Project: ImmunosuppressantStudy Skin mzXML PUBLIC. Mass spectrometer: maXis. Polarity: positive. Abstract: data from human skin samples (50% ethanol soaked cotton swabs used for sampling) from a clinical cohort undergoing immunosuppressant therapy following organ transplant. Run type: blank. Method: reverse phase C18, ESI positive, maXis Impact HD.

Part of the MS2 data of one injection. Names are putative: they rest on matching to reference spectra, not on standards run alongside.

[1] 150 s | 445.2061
strong (>30%): 193.0861 [C11H13O3+] 265.1438 [C15H21O4+]
medium (5-30%): 111.0448 [C6H7O2+] 131.0863 [C10H11+] 133.0636 135.0818 147.0816 [C10H11O+] 157.1017 [C12H13+] 159.0812 [C11H11O+] 175.0752 [C11H11O2+] 187.1130 [C13H15O+] 189.0919 [C12H13O2+] 199.1135 211.1121 [C15H15O+] 217.1242 229.1222 [C15H17O2+] 247.1339 [C15H19O3+] 266.1452
Assignment: Level 2: C21H32O10 | [M+H]+ | CC(C=CC1(O)C2(C)COC1(C)CC(OC1OC(CO)C(O)C(O)C1O)C2)=CC(=O)O A positional isomer or stereoisomer could give the same spectrum. (Lipids and lipid-like molecules > Prenol lipids)

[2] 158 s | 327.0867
strong (>30%): 147.0453 175.0396 [C10H7O3+]
medium (5-30%): 91.0536 [C7H7+] 98.0368 105.0717 123.0465 132.0820 148.0452 148.1179 151.0014 163.0384 [C9H7O3+] 169.0697 189.0554 [C11H9O3+] 191.0730 205.0484 [C11H9O4+] 209.1089 269.0365 327.0823
Assignment: Ion formula C18H15O6+; adduct and structure open. (p = 0.98)

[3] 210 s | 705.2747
strong (>30%): 181.0503 [C9H9O4+]
medium (5-30%): 137.0618 155.0705 [C8H11O3+] 182.0530 199.0601 [C9H11O5+] 325.0923 [C15H17O8+] 343.1015 [C15H19O9+]
weak (<5%): 82.0436 123.0439 [C7H7O2+] 151.0453 163.0764 [C10H11O2+] 177.0912 [C11H13O2+] 183.0544 195.1027 200.0619 219.1011 [C13H15O3+] 241.0444 273.1085
Assignment: Ion formula C35H45O15+; adduct and structure open. Class: Lignan glycosides. (p = 1.00)

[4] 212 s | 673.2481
strong (>30%): 151.0400 [C8H7O3+] 181.0489 [C9H9O4+]
medium (5-30%): 137.0602 [C8H9O2+] 151.0757 [C9H11O2+] 152.0423 169.0506 [C8H9O4+] 182.0537 287.1312 295.0819 [C14H15O7+] 313.0926 [C14H17O8+]
weak (<5%): 123.0427 125.0618 133.0664 151.1042 163.0725 170.0532 177.0958 327.1580 [C20H23O4+]
Assignment: Ion formula C34H41O14+; adduct and structure open. (p = 0.97)

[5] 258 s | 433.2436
strong (>30%): 97.1022 [C7H13+] 125.0966 [C8H13O+] 189.1134 [C9H17O4+] 227.1286 [C12H19O4+] 245.1380 [C12H21O5+]
medium (5-30%): 105.0721 107.0867 109.1059 126.1022 135.0804 [C9H11O+] 153.0906 [C9H13O2+] 171.1022 [C9H15O3+] 190.1161 228.1323 241.1428 [C13H21O4+] 246.1364 397.2191 415.2300
Assignment: Best ion formula, uncertain: C21H37O9+.

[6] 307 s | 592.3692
strong (>30%): 125.0974 171.1027 [C9H15O3+] 189.1122 [C9H17O4+] 227.1277 [C12H19O4+] 245.1379 [C12H21O5+] 369.2276 [C20H33O6+] 387.2366 [C20H35O7+] 415.2353 [C21H35O8+]
medium (5-30%): 107.0850 [C8H11+] 153.0920 [C9H13O2+] 228.1304 370.2301 388.2388 397.2264 401.2208 416.2390 539.3232 [C29H47O9+ loss of 2 H2O + NH3] 557.3264
Assignment: C29H54NO11+; most likely C29H50O11 as [M+NH4]+. No structure assigned. (p = 0.96)

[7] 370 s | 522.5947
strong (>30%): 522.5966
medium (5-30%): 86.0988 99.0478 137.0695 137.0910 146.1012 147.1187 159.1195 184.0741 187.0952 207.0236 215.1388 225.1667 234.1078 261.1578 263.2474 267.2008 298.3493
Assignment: No annotation.

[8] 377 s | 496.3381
strong (>30%): 184.0737 [C5H15NO4P+]
medium (5-30%): 86.0980 104.1079 [C5H14NO+] 125.0018 133.1001 139.0748 [C8H11O2+] 148.1179 159.1195 173.0858 177.0039 185.0785 201.1296 201.1648 [C15H21+] 205.1396 211.1122 [C15H15O+] 313.2716 323.2567 496.3381 [C24H51NO7P+ (precursor)]
Assignment: LPC 16:0, C24H50NO7P, [M+H]+; lysophosphatidylcholine by its class-specific fragments. Branching and the place of the chain on the backbone are not determined.
